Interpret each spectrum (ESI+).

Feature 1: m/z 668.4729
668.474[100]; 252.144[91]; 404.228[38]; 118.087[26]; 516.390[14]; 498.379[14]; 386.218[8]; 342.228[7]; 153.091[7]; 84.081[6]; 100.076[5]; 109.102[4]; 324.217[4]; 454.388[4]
Fragments: 404.228 C19H34NO8+, 252.144 C10H22NO6+. Ion formula probably C37H66NO9+. (p = 0.76). Observed at 10.6 min.

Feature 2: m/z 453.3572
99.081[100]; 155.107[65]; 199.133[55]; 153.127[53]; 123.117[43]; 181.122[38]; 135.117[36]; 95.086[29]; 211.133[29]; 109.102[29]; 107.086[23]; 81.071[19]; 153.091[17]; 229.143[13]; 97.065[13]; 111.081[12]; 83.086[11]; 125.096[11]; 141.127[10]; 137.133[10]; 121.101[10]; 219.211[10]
Assigned ions: 155.107 C9H15O2+, 99.081 C6H11O+. Ion formula probably C27H49O5+. (p = 0.63). Observed at 10.5 min.

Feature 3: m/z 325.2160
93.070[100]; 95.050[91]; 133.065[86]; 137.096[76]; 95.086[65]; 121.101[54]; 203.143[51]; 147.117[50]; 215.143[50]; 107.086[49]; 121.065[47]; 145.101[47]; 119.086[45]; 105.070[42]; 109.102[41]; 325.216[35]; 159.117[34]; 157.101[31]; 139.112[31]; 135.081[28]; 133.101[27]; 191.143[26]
Composition C22H29O2+; not identified further. (p = 1.00). Observed at 10.5 min.

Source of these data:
Source given for the study: environmental samples
Mass spectrometer: Q Exactive
Preparation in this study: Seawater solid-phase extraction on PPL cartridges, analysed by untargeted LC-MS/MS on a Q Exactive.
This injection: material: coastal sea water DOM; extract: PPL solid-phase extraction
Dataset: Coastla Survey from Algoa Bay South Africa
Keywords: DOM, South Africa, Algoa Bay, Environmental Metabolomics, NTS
